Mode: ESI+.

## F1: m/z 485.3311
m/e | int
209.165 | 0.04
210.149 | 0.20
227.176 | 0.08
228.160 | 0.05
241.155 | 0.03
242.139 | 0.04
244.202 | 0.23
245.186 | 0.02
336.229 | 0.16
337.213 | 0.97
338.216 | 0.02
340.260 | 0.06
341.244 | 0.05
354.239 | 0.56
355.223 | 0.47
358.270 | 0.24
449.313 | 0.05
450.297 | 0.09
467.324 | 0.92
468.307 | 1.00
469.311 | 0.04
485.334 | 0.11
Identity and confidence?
C24H45N4O6+; most likely C24H44N4O6 as [M+H]+. No structure assigned. Estimated probability 0.98. It comes off at 7.2 min.
Peaks: 209.165 = C12H21N2O+; 210.149 = C12H20NO2+; 227.176 = C12H23N2O2+; 228.160 = C12H22NO3+; 242.139 = C12H20NO4+; 244.202 = C12H26N3O2+; 336.229 = C18H30N3O3+; 337.213 = C18H29N2O4+; 340.260 = C18H34N3O3+; 341.244 = C18H33N2O4+; 354.239 = C18H32N3O4+; 355.223 = C18H31N2O5+; 358.270 = C18H36N3O4+; 449.313 = C24H41N4O4+ (2 H2O lost); 450.297 = C24H40N3O5+ (H2O + NH3 lost); 467.324 = C24H43N4O5+ (H2O lost); 468.307 = C24H42N3O6+ (NH3 lost); 485.334 = C24H45N4O6+ (precursor)

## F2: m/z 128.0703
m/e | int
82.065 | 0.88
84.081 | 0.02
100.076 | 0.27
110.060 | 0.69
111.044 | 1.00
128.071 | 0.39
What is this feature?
Ion formula C6H10NO2+; adduct and structure open. Estimated probability 1.00. It comes off at 7.6 min.
Peaks: 82.065 = C5H8N+ (CH2O2 lost); 100.076 = C5H10NO+ (CO lost); 110.060 = C6H8NO+ (H2O lost); 111.044 = C6H7O2+ (NH3 lost); 128.071 = C6H10NO2+ (precursor)

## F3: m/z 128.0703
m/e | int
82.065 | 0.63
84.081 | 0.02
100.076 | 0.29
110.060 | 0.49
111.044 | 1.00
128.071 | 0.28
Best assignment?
Ion formula C6H10NO2+; adduct and structure open. Estimated probability 1.00. It comes off at 8.1 min.
Peaks: 82.065 = C5H8N+ (CH2O2 lost); 100.076 = C5H10NO+ (CO lost); 110.060 = C6H8NO+ (H2O lost); 111.044 = C6H7O2+ (NH3 lost); 128.071 = C6H10NO2+ (precursor)

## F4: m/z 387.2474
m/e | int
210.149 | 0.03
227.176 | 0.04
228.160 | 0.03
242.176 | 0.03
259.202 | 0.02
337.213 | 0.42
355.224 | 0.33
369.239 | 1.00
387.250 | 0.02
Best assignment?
C19H35N2O6+; most likely C19H34N2O6 as [M+H]+. No structure assigned. Estimated probability 0.99. It comes off at 7.4 min.
Structure candidates for C19H34N2O6 [M+H]+, most likely first: COC(=O)CCCCC(=O)NCCCCCCNC(=O)CCCCC(=O)O (in silico), p=14%; none of these, p=86%
Peaks: 337.213 = C18H29N2O4+ (CH6O2 lost); 355.224 = C18H31N2O5+ (CH4O lost); 369.239 = C19H33N2O5+ (H2O lost); 387.250 = C19H35N2O6+ (precursor)

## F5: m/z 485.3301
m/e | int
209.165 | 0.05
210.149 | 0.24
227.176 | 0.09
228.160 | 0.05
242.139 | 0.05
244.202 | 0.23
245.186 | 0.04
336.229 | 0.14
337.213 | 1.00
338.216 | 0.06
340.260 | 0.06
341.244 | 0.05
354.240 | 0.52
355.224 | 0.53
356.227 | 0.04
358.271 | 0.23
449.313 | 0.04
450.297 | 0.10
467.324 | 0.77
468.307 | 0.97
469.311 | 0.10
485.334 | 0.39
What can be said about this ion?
C24H45N4O6+; most likely C24H44N4O6 as [M+H]+. No structure assigned. Estimated probability 0.98. It comes off at 6.6 min.
Peaks: 209.165 = C12H21N2O+; 210.149 = C12H20NO2+; 227.176 = C12H23N2O2+; 228.160 = C12H22NO3+; 242.139 = C12H20NO4+; 244.202 = C12H26N3O2+; 336.229 = C18H30N3O3+; 337.213 = C18H29N2O4+; 340.260 = C18H34N3O3+; 341.244 = C18H33N2O4+; 354.240 = C18H32N3O4+; 355.224 = C18H31N2O5+; 358.271 = C18H36N3O4+; 449.313 = C24H41N4O4+ (2 H2O lost); 450.297 = C24H40N3O5+ (H2O + NH3 lost); 467.324 = C24H43N4O5+ (H2O lost); 468.307 = C24H42N3O6+ (NH3 lost); 485.334 = C24H45N4O6+ (precursor)

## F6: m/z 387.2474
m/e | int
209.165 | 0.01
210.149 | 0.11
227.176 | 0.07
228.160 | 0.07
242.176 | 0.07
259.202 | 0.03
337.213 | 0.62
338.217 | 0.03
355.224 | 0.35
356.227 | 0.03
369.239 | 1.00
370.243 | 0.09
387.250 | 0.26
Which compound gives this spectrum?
C19H35N2O6+; most likely C19H34N2O6 as [M+H]+. No structure assigned. Estimated probability 0.99. It comes off at 6.9 min.
Structure candidates for C19H34N2O6 [M+H]+, most likely first: COC(=O)CCCCC(=O)NCCCCCCNC(=O)CCCCC(=O)O (in silico), p=14%; none of these, p=86%
Peaks: 210.149 = C12H20NO2+; 227.176 = C12H23N2O2+; 228.160 = C12H22NO3+; 242.176 = C13H24NO3+; 337.213 = C18H29N2O4+ (CH6O2 lost); 355.224 = C18H31N2O5+ (CH4O lost); 369.239 = C19H33N2O5+ (H2O lost); 387.250 = C19H35N2O6+ (precursor)

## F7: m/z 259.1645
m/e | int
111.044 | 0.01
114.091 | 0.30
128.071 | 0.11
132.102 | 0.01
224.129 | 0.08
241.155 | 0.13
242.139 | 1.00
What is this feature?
C12H23N2O4+; most likely C12H22N2O4 as [M+H]+. No structure assigned. Estimated probability 0.93. It comes off at 6.9 min.
Structure candidates for C12H22N2O4 [M+H]+, most likely first: NC(=O)CCCCC(=O)NCCCCCC(=O)O (in silico), p=12%; none of these, p=88%
Peaks: 114.091 = C6H12NO+; 128.071 = C6H10NO2+; 224.129 = C12H18NO3+ (H2O + NH3 lost); 241.155 = C12H21N2O3+ (H2O lost); 242.139 = C12H20NO4+ (NH3 lost)

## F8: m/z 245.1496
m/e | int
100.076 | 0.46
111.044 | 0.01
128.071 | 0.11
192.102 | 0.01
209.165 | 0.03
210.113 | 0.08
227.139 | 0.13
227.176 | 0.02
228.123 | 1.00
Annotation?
Ion formula C11H21N2O4+; adduct and structure open. Estimated probability 0.92. It comes off at 6.4 min.
Peaks: 100.076 = C5H10NO+; 128.071 = C6H10NO2+; 210.113 = C11H16NO3+ (H2O + NH3 lost); 227.139 = C11H19N2O3+ (H2O lost); 228.123 = C11H18NO4+ (NH3 lost)

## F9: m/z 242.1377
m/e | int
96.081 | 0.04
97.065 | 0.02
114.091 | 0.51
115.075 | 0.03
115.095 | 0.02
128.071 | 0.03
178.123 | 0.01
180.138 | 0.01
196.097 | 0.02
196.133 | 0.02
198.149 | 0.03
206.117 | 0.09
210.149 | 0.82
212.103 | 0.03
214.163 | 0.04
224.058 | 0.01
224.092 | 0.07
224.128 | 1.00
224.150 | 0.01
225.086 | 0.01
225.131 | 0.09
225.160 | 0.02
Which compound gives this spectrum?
Ion formula C12H20NO4+; adduct and structure open. Estimated probability 0.98. It comes off at 7.3 min.
Peaks: 114.091 = C6H12NO+; 206.117 = C12H16NO2+ (2 H2O lost); 224.128 = C12H18NO3+ (H2O lost)

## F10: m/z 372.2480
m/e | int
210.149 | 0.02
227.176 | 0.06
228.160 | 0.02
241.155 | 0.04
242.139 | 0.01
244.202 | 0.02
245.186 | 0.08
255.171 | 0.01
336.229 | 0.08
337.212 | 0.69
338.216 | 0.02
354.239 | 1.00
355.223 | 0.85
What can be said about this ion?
C18H34N3O5+; most likely C18H33N3O5 as [M+H]+. No structure assigned. Estimated probability 0.78. It comes off at 7.1 min.
Peaks: 227.176 = C12H23N2O2+; 245.186 = C12H25N2O3+; 336.229 = C18H30N3O3+ (2 H2O lost); 337.212 = C18H29N2O4+ (H2O + NH3 lost); 354.239 = C18H32N3O4+ (H2O lost); 355.223 = C18H31N2O5+ (NH3 lost)

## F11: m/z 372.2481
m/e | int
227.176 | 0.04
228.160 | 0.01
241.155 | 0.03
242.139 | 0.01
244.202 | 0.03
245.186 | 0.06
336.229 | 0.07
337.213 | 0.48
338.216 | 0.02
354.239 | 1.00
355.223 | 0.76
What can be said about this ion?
C18H34N3O5+; most likely C18H33N3O5 as [M+H]+. No structure assigned. Estimated probability 0.78. It comes off at 7.6 min.
Peaks: 245.186 = C12H25N2O3+; 336.229 = C18H30N3O3+ (2 H2O lost); 337.213 = C18H29N2O4+ (H2O + NH3 lost); 354.239 = C18H32N3O4+ (H2O lost); 355.223 = C18H31N2O5+ (NH3 lost)

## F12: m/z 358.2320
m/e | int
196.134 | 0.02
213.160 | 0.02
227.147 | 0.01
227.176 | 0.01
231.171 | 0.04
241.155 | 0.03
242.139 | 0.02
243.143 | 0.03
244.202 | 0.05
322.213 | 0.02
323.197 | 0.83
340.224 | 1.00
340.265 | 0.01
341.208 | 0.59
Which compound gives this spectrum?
C17H32N3O5+; most likely C17H31N3O5 as [M+H]+. No structure assigned. Estimated probability 0.87. It comes off at 7.3 min.
Peaks: 231.171 = C11H23N2O3+; 244.202 = C12H26N3O2+; 323.197 = C17H27N2O4+ (H2O + NH3 lost); 340.224 = C17H30N3O4+ (H2O lost); 341.208 = C17H29N2O5+ (NH3 lost)

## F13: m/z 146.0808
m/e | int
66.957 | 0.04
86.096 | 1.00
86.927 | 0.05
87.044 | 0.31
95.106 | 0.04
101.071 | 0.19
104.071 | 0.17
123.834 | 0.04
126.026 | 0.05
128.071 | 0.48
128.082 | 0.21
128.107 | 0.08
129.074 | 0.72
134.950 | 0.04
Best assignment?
C6H12NO3+; most likely C6H11NO3 as [M+H]+. No structure assigned. Estimated probability 0.94. It comes off at 8.1 min.
Peaks: 87.044 = C4H7O2+ (C2H5NO lost); 104.071 = C4H10NO2+ (C2H2O lost); 128.071 = C6H10NO2+ (H2O lost)

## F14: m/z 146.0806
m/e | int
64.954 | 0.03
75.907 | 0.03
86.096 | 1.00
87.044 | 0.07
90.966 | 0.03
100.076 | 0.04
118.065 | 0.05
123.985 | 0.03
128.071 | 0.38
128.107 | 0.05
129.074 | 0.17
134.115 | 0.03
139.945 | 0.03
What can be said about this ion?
C6H12NO3+; most likely C6H11NO3 as [M+H]+. No structure assigned. Estimated probability 0.93. It comes off at 7.2 min.
Peaks: 87.044 = C4H7O2+ (C2H5NO lost); 100.076 = C5H10NO+ (CH2O2 lost); 128.071 = C6H10NO2+ (H2O lost)

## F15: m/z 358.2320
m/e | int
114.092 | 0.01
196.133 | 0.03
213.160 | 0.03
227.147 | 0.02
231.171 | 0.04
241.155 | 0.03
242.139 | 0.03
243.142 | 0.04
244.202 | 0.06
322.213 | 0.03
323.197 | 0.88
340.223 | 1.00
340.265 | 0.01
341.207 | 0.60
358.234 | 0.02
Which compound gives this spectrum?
C17H32N3O5+; most likely C17H31N3O5 as [M+H]+. No structure assigned. Estimated probability 0.87. It comes off at 6.8 min.
Peaks: 231.171 = C11H23N2O3+; 244.202 = C12H26N3O2+; 323.197 = C17H27N2O4+ (H2O + NH3 lost); 340.223 = C17H30N3O4+ (H2O lost); 341.207 = C17H29N2O5+ (NH3 lost); 358.234 = C17H32N3O5+ (precursor)

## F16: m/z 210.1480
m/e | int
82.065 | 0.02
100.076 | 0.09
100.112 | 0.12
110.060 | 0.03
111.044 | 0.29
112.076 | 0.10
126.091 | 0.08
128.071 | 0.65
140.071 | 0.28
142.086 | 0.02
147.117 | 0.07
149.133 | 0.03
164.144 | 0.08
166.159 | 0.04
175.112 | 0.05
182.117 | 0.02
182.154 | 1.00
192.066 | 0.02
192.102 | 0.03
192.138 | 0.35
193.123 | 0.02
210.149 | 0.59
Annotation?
Ion formula C12H20NO2+; adduct and structure open. Estimated probability 0.99. It comes off at 7.0 min.
Peaks: 100.076 = C5H10NO+; 100.112 = C6H14N+; 111.044 = C6H7O2+ (C6H13N lost); 112.076 = C6H10NO+ (C6H10O lost); 126.091 = C7H12NO+ (C5H8O lost); 128.071 = C6H10NO2+ (C6H10 lost); 140.071 = C7H10NO2+ (C5H10 lost); 147.117 = C11H15+ (CH5NO2 lost); 164.144 = C11H18N+ (CH2O2 lost); 166.159 = C11H20N+ (CO2 lost); 175.112 = C12H15O+ (H2O + NH3 lost); 182.154 = C11H20NO+ (CO lost); 192.138 = C12H18NO+ (H2O lost); 210.149 = C12H20NO2+ (precursor)

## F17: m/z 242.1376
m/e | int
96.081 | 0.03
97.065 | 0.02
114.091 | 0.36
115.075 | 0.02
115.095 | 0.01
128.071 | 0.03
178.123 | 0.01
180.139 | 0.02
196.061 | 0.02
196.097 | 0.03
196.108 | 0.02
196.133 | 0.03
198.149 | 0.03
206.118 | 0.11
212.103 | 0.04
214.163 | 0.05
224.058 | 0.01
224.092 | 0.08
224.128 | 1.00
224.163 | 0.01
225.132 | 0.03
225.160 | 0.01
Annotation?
Ion formula C12H20NO4+; adduct and structure open. Estimated probability 0.98. It comes off at 6.6 min.
Peaks: 114.091 = C6H12NO+; 206.118 = C12H16NO2+ (2 H2O lost); 224.128 = C12H18NO3+ (H2O lost)

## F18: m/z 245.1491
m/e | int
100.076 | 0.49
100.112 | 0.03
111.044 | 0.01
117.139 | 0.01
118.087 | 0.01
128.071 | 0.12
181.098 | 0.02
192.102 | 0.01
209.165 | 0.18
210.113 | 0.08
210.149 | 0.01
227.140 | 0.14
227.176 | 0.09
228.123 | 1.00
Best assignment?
Ion formula C11H21N2O4+; adduct and structure open. Estimated probability 0.92. It comes off at 6.9 min.
Peaks: 100.076 = C5H10NO+; 128.071 = C6H10NO2+; 210.113 = C11H16NO3+ (H2O + NH3 lost); 227.140 = C11H19N2O3+ (H2O lost); 228.123 = C11H18NO4+ (NH3 lost)

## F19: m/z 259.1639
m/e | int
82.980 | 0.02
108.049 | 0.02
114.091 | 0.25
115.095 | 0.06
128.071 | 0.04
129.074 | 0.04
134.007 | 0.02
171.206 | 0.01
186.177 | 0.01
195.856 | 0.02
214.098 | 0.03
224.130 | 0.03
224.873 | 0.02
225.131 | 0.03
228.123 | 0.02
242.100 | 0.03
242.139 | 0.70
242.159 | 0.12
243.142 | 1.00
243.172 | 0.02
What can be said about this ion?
No annotation. It comes off at 6.6 min.

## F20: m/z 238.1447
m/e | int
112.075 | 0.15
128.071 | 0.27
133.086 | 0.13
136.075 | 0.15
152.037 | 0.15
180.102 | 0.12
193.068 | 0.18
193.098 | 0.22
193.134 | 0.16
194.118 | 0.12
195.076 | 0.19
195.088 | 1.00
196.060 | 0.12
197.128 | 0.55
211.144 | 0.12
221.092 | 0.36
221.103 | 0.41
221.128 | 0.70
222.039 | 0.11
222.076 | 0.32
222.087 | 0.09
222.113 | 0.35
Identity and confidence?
Unassigned. It comes off at 8.7 min.

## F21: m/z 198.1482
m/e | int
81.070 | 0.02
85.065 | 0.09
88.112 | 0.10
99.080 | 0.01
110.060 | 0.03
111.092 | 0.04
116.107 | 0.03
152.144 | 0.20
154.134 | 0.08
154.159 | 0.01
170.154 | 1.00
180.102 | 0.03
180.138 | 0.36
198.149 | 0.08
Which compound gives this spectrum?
Ion formula C11H20NO2+; adduct and structure open. Estimated probability 0.99. It comes off at 7.4 min.
Peaks: 85.065 = C5H9O+; 88.112 = C5H14N+; 152.144 = C10H18N+ (CH2O2 lost); 170.154 = C10H20NO+ (CO lost); 180.138 = C11H18NO+ (H2O lost); 198.149 = C11H20NO2+ (precursor)

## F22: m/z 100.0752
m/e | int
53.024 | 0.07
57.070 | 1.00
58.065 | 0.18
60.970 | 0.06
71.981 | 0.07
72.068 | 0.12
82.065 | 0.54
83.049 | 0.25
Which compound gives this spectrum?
Ion formula C5H10NO+; adduct and structure open. Estimated probability 0.99. It comes off at 9.5 min.
Peaks: 57.070 = C4H9+ (HNCO lost); 58.065 = C3H8N+ (C2H2O lost); 82.065 = C5H8N+ (H2O lost); 83.049 = C5H7O+ (NH3 lost)

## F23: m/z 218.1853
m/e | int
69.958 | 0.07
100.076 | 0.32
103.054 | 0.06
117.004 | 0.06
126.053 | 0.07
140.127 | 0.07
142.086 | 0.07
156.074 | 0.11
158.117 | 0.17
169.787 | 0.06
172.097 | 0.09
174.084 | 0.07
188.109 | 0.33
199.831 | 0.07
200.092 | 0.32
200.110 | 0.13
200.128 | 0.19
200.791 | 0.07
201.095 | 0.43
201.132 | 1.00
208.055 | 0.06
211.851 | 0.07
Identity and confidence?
Unassigned. It comes off at 9.6 min.

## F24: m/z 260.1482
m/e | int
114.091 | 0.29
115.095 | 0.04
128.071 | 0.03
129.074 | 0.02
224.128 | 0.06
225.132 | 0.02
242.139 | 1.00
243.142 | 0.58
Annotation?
C12H22NO5+; most likely C12H21NO5 as [M+H]+. No structure assigned. Likely class: Fatty Acyls. Estimated probability 0.96. It comes off at 6.5 min.
Peaks: 114.091 = C6H12NO+; 224.128 = C12H18NO3+ (2 H2O lost); 242.139 = C12H20NO4+ (H2O lost)

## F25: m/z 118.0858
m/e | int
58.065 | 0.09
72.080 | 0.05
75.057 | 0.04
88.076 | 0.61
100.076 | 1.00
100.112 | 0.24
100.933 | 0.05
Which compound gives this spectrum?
Ion formula C5H12NO2+; adduct and structure open. Estimated probability 1.00. It comes off at 9.1 min.
Peaks: 58.065 = C3H8N+ (C2H4O2 lost); 72.080 = C4H10N+ (CH2O2 lost); 88.076 = C4H10NO+ (CH2O lost); 100.076 = C5H10NO+ (H2O lost)

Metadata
Source given for the study: environmental samples
Mass spectrometer: LTQ Orbitrap Velos Pro
Study design: Stream water from hydraulic-fracturing-impacted and unimpacted streams was amended with the biocide DBNPA and incubated in microcosms. The study looks for DBNPA degradation products and brominated by-products over time in biotic and abiotic microcosms.
Run details: microcosm type: abiotic; setting: West Elk stream; health: hydraulic fracturing unimpacted; time: day 0; material: stream water; treatment: DBNPA biocide
Data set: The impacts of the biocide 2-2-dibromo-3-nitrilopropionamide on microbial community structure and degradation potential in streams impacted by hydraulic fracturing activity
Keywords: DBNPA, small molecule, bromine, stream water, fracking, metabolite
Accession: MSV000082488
